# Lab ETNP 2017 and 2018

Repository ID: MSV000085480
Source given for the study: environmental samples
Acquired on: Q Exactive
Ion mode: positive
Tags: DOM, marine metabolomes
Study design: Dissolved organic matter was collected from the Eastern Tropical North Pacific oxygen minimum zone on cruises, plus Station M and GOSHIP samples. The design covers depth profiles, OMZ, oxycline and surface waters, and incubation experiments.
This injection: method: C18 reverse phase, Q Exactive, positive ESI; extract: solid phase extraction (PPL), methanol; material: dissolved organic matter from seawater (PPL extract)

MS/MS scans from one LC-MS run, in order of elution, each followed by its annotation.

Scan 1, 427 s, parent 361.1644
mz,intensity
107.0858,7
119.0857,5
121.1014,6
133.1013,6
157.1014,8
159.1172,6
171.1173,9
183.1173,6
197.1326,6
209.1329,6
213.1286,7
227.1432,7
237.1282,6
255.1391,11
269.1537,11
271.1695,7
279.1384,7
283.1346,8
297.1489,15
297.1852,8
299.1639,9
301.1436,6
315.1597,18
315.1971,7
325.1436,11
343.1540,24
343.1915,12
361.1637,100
The ion is C20H25O6+.
Peak assignments: 107.0858 = C8H11+ | 119.0857 = C9H11+ | 121.1014 = C9H13+ | 133.1013 = C10H13+ | 157.1014 = C12H13+ | 159.1172 = C12H15+ | 171.1173 = C13H15+ | 183.1173 = C14H15+ | 197.1326 = C15H17+ | 209.1329 = C16H17+ | 227.1432 = C16H19O+ | 237.1282 = C17H17O+ | 255.1391 = C17H19O2+ | 269.1537 = C18H21O2+ (loss of C2H4O4) | 271.1695 = C18H23O2+ (loss of C2H2O4) | 279.1384 = C19H19O2+ (loss of CH6O4) | 297.1489 = C19H21O3+ (loss of CH2O2 + H2O) | 299.1639 = C19H23O3+ (loss of CH2O3) | 301.1436 = C18H21O4+ (loss of C2H4O2) | 315.1597 = C19H23O4+ (loss of CH2O2) | 325.1436 = C20H21O4+ (loss of 2 H2O) | 343.1540 = C20H23O5+ (loss of H2O) | 361.1637 = C20H25O6+ precursor

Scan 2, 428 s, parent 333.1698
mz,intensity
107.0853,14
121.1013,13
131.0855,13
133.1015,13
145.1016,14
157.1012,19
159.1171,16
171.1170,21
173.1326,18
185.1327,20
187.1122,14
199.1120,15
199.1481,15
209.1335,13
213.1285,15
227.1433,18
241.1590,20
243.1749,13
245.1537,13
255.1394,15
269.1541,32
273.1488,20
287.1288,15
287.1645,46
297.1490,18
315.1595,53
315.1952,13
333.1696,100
The ion is C19H25O5+.
Peak assignments: 107.0853 = C8H11+ | 121.1013 = C9H13+ | 131.0855 = C10H11+ | 133.1015 = C10H13+ | 145.1016 = C11H13+ | 157.1012 = C12H13+ | 159.1171 = C12H15+ | 171.1170 = C13H15+ | 173.1326 = C13H17+ | 185.1327 = C14H17+ | 187.1122 = C13H15O+ | 199.1120 = C14H15O+ | 199.1481 = C15H19+ | 209.1335 = C16H17+ | 213.1285 = C15H17O+ | 227.1433 = C16H19O+ | 241.1590 = C17H21O+ (loss of C2H4O4) | 243.1749 = C17H23O+ (loss of C2H2O4) | 245.1537 = C16H21O2+ (loss of C3H4O3) | 269.1541 = C18H21O2+ (loss of CH2O2 + H2O) | 273.1488 = C17H21O3+ (loss of C2H4O2) | 287.1288 = C17H19O4+ (loss of C2H6O) | 287.1645 = C18H23O3+ (loss of CH2O2) | 297.1490 = C19H21O3+ (loss of 2 H2O) | 315.1595 = C19H23O4+ (loss of H2O) | 333.1696 = C19H25O5+ precursor

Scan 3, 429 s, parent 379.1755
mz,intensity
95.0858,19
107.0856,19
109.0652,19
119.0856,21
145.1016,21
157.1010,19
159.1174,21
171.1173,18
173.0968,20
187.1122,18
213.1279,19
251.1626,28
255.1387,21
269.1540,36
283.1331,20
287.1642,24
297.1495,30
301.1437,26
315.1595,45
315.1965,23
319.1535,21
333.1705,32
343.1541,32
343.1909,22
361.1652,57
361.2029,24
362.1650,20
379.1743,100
Ion C20H27O7+, likely [M+H]+ of C20H26O7; structure open.
Peak assignments: 95.0858 = C7H11+ | 107.0856 = C8H11+ | 109.0652 = C7H9O+ | 119.0856 = C9H11+ | 145.1016 = C11H13+ | 157.1010 = C12H13+ | 159.1174 = C12H15+ | 171.1173 = C13H15+ | 173.0968 = C12H13O+ | 187.1122 = C13H15O+ | 213.1279 = C15H17O+ | 255.1387 = C17H19O2+ | 269.1540 = C18H21O2+ | 283.1331 = C18H19O3+ (loss of C2H8O4) | 287.1642 = C18H23O3+ (loss of C2H4O4) | 297.1495 = C19H21O3+ (loss of CH6O4) | 301.1437 = C18H21O4+ (loss of C2H6O3) | 315.1595 = C19H23O4+ (loss of CH2O2 + H2O) | 319.1535 = C18H23O5+ (loss of C2H4O2) | 333.1705 = C19H25O5+ (loss of CH2O2) | 343.1541 = C20H23O5+ (loss of 2 H2O) | 361.1652 = C20H25O6+ (loss of H2O) | 379.1743 = C20H27O7+ precursor

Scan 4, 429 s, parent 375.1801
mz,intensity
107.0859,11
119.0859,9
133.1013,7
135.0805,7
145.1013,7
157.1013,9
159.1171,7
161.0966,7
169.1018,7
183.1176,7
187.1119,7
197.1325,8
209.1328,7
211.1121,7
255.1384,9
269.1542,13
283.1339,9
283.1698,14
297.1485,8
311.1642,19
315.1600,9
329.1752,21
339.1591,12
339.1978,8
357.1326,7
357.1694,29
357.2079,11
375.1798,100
The ion is C21H27O6+.
Peak assignments: 107.0859 = C8H11+ | 119.0859 = C9H11+ | 133.1013 = C10H13+ | 135.0805 = C9H11O+ | 145.1013 = C11H13+ | 157.1013 = C12H13+ | 159.1171 = C12H15+ | 161.0966 = C11H13O+ | 169.1018 = C13H13+ | 183.1176 = C14H15+ | 187.1119 = C13H15O+ | 197.1325 = C15H17+ | 209.1328 = C16H17+ | 211.1121 = C15H15O+ | 255.1384 = C17H19O2+ | 269.1542 = C18H21O2+ | 283.1339 = C18H19O3+ (loss of C3H8O3) | 283.1698 = C19H23O2+ (loss of C2H4O4) | 297.1485 = C19H21O3+ (loss of C2H6O3) | 311.1642 = C20H23O3+ (loss of CH2O2 + H2O) | 315.1600 = C19H23O4+ (loss of C2H4O2) | 329.1752 = C20H25O4+ (loss of CH2O2) | 339.1591 = C21H23O4+ (loss of 2 H2O) | 357.1694 = C21H25O5+ (loss of H2O) | 375.1798 = C21H27O6+ precursor

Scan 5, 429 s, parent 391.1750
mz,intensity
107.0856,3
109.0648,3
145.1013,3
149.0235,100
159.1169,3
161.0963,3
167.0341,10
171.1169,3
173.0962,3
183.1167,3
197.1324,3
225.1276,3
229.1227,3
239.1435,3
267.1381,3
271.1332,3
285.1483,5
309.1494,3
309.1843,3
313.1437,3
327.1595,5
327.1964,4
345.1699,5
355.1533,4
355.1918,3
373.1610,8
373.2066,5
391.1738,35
Ion C21H27O7+, likely [M+H]+ of C21H26O7; structure open.
Peak assignments: 149.0235 = C8H5O3+ | 167.0341 = C8H7O4+ | 285.1483 = C18H21O3+ | 327.1595 = C20H23O4+ (loss of CH2O2 + H2O) | 345.1699 = C20H25O5+ (loss of CH2O2) | 391.1738 = C21H27O7+ precursor

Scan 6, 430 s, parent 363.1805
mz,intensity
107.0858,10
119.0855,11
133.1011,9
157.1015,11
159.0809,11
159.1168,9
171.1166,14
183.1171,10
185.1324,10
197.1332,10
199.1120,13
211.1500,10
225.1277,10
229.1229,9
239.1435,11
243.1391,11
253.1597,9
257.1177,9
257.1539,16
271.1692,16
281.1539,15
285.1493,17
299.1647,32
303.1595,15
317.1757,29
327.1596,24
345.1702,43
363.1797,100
Ion C20H27O6+, likely [M+H]+ of C20H26O6; structure open.
Peak assignments: 107.0858 = C8H11+ | 119.0855 = C9H11+ | 133.1011 = C10H13+ | 157.1015 = C12H13+ | 159.0809 = C11H11O+ | 159.1168 = C12H15+ | 171.1166 = C13H15+ | 183.1171 = C14H15+ | 185.1324 = C14H17+ | 197.1332 = C15H17+ | 199.1120 = C14H15O+ | 225.1277 = C16H17O+ | 229.1229 = C15H17O2+ | 239.1435 = C17H19O+ | 243.1391 = C16H19O2+ | 253.1597 = C18H21O+ | 257.1177 = C16H17O3+ | 257.1539 = C17H21O2+ | 271.1692 = C18H23O2+ (loss of C2H4O4) | 281.1539 = C19H21O2+ (loss of CH6O4) | 285.1493 = C18H21O3+ (loss of C2H6O3) | 299.1647 = C19H23O3+ (loss of CH2O2 + H2O) | 303.1595 = C18H23O4+ (loss of C2H4O2) | 317.1757 = C19H25O4+ (loss of CH2O2) | 327.1596 = C20H23O4+ (loss of 2 H2O) | 345.1702 = C20H25O5+ (loss of H2O) | 363.1797 = C20H27O6+ precursor

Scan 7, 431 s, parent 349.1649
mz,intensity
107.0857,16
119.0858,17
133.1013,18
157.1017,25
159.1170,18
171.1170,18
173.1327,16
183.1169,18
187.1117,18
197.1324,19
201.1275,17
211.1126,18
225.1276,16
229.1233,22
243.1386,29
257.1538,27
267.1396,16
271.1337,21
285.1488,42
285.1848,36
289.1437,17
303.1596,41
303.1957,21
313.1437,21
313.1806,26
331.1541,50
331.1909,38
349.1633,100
Ion C19H25O6+, likely [M+H]+ of C19H24O6; structure open.
Peak assignments: 107.0857 = C8H11+ | 119.0858 = C9H11+ | 133.1013 = C10H13+ | 157.1017 = C12H13+ | 159.1170 = C12H15+ | 171.1170 = C13H15+ | 173.1327 = C13H17+ | 183.1169 = C14H15+ | 187.1117 = C13H15O+ | 197.1324 = C15H17+ | 201.1275 = C14H17O+ | 211.1126 = C15H15O+ | 225.1276 = C16H17O+ | 229.1233 = C15H17O2+ | 243.1386 = C16H19O2+ | 257.1538 = C17H21O2+ (loss of C2H4O4) | 271.1337 = C17H19O3+ (loss of C2H6O3) | 285.1488 = C18H21O3+ (loss of CH2O2 + H2O) | 289.1437 = C17H21O4+ (loss of C2H4O2) | 303.1596 = C18H23O4+ (loss of CH2O2) | 313.1437 = C19H21O4+ (loss of 2 H2O) | 331.1541 = C19H23O5+ (loss of H2O) | 349.1633 = C19H25O6+ precursor

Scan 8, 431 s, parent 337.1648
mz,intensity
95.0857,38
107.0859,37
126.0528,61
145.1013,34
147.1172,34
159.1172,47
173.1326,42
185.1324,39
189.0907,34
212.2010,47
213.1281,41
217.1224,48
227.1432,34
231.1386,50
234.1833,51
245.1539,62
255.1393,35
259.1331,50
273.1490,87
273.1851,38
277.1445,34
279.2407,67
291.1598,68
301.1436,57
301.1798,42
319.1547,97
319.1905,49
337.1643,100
Tentative composition C18H25O6+.
Peak assignments: 95.0857 = C7H11+ | 107.0859 = C8H11+ | 145.1013 = C11H13+ | 147.1172 = C11H15+ | 159.1172 = C12H15+ | 173.1326 = C13H17+ | 185.1324 = C14H17+ | 189.0907 = C12H13O2+ | 213.1281 = C15H17O+ | 217.1224 = C14H17O2+ | 227.1432 = C16H19O+ | 231.1386 = C15H19O2+ | 245.1539 = C16H21O2+ (loss of C2H4O4) | 259.1331 = C16H19O3+ (loss of C2H6O3) | 273.1490 = C17H21O3+ (loss of CH2O2 + H2O) | 277.1445 = C16H21O4+ (loss of C2H4O2) | 291.1598 = C17H23O4+ (loss of CH2O2) | 301.1436 = C18H21O4+ (loss of 2 H2O) | 319.1547 = C18H23O5+ (loss of H2O) | 337.1643 = C18H25O6+ precursor

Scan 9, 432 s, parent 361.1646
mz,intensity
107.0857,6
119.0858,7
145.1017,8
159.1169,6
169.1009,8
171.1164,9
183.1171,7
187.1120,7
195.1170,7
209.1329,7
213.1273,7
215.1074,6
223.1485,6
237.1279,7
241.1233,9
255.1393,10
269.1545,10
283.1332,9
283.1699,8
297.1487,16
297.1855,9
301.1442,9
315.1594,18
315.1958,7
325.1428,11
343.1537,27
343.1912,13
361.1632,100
The ion is C20H25O6+.
Peak assignments: 107.0857 = C8H11+ | 119.0858 = C9H11+ | 145.1017 = C11H13+ | 159.1169 = C12H15+ | 169.1009 = C13H13+ | 171.1164 = C13H15+ | 183.1171 = C14H15+ | 187.1120 = C13H15O+ | 195.1170 = C15H15+ | 209.1329 = C16H17+ | 213.1273 = C15H17O+ | 215.1074 = C14H15O2+ | 223.1485 = C17H19+ | 237.1279 = C17H17O+ | 241.1233 = C16H17O2+ | 269.1545 = C18H21O2+ (loss of C2H4O4) | 283.1332 = C18H19O3+ (loss of C2H6O3) | 283.1699 = C19H23O2+ (loss of CH2O4) | 297.1487 = C19H21O3+ (loss of CH2O2 + H2O) | 301.1442 = C18H21O4+ (loss of C2H4O2) | 315.1594 = C19H23O4+ (loss of CH2O2) | 325.1428 = C20H21O4+ (loss of 2 H2O) | 343.1537 = C20H23O5+ (loss of H2O) | 361.1632 = C20H25O6+ precursor

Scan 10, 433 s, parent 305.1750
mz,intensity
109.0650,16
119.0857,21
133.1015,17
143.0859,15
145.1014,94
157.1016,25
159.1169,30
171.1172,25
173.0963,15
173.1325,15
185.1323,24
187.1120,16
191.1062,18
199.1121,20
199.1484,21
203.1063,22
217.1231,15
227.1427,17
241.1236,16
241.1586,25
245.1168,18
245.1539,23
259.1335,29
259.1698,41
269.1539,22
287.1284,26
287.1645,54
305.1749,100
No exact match. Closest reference: parthenolide, C=C1C(=O)OC2C1CCC(C)=CCCC1(C)OC21 ([M+H]+ 249.1485), shifted by +56.0262 (+C3H4O). Likely C18H24O4, observed as [M+H]+. The scaffold is a hypothesis.
Peak assignments: 109.0650 = C7H9O+ | 119.0857 = C9H11+ | 133.1015 = C10H13+ | 143.0859 = C11H11+ | 145.1014 = C11H13+ | 157.1016 = C12H13+ | 159.1169 = C12H15+ | 171.1172 = C13H15+ | 173.0963 = C12H13O+ | 185.1323 = C14H17+ | 187.1120 = C13H15O+ | 191.1062 = C12H15O2+ | 199.1121 = C14H15O+ | 203.1063 = C13H15O2+ | 217.1231 = C14H17O2+ (loss of C4H8O2) | 227.1427 = C16H19O+ (loss of C2H6O3) | 241.1586 = C17H21O+ (loss of CH2O2 + H2O) | 245.1168 = C15H17O3+ (loss of C3H8O) | 245.1539 = C16H21O2+ (loss of C2H4O2) | 259.1335 = C16H19O3+ (loss of C2H6O) | 259.1698 = C17H23O2+ (loss of CH2O2) | 269.1539 = C18H21O2+ (loss of 2 H2O) | 287.1645 = C18H23O3+ (loss of H2O) | 305.1749 = C18H25O4+ precursor

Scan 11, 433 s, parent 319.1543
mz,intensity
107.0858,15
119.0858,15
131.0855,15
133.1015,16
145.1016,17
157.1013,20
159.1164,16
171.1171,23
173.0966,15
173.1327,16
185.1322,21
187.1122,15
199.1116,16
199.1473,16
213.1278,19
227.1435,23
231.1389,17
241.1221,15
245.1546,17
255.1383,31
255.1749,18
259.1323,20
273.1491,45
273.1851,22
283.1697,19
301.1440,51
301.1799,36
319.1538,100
The ion is C18H23O5+.
Peak assignments: 107.0858 = C8H11+ | 119.0858 = C9H11+ | 131.0855 = C10H11+ | 133.1015 = C10H13+ | 145.1016 = C11H13+ | 157.1013 = C12H13+ | 159.1164 = C12H15+ | 171.1171 = C13H15+ | 173.0966 = C12H13O+ | 173.1327 = C13H17+ | 185.1322 = C14H17+ | 187.1122 = C13H15O+ | 199.1116 = C14H15O+ | 213.1278 = C15H17O+ | 227.1435 = C16H19O+ (loss of C2H4O4) | 231.1389 = C15H19O2+ (loss of C3H4O3) | 241.1221 = C16H17O2+ (loss of C2H6O3) | 245.1546 = C16H21O2+ (loss of C2H2O3) | 255.1383 = C17H19O2+ (loss of CH2O2 + H2O) | 259.1323 = C16H19O3+ (loss of C2H4O2) | 273.1491 = C17H21O3+ (loss of CH2O2) | 301.1440 = C18H21O4+ (loss of H2O) | 319.1538 = C18H23O5+ precursor

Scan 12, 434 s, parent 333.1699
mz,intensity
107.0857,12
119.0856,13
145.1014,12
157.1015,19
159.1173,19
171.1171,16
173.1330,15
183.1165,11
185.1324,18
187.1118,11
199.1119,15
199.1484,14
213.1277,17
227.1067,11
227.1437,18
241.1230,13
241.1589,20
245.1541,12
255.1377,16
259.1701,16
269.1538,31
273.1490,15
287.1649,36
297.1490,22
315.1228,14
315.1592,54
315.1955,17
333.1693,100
The ion is C19H25O5+.
Peak assignments: 107.0857 = C8H11+ | 119.0856 = C9H11+ | 145.1014 = C11H13+ | 157.1015 = C12H13+ | 159.1173 = C12H15+ | 171.1171 = C13H15+ | 173.1330 = C13H17+ | 183.1165 = C14H15+ | 185.1324 = C14H17+ | 187.1118 = C13H15O+ | 199.1119 = C14H15O+ | 199.1484 = C15H19+ | 213.1277 = C15H17O+ | 227.1067 = C15H15O2+ | 227.1437 = C16H19O+ | 241.1230 = C16H17O2+ (loss of C3H8O3) | 241.1589 = C17H21O+ (loss of C2H4O4) | 245.1541 = C16H21O2+ (loss of C3H4O3) | 255.1377 = C17H19O2+ (loss of C2H6O3) | 259.1701 = C17H23O2+ (loss of C2H2O3) | 269.1538 = C18H21O2+ (loss of CH2O2 + H2O) | 273.1490 = C17H21O3+ (loss of C2H4O2) | 287.1649 = C18H23O3+ (loss of CH2O2) | 297.1490 = C19H21O3+ (loss of 2 H2O) | 315.1592 = C19H23O4+ (loss of H2O) | 333.1693 = C19H25O5+ precursor
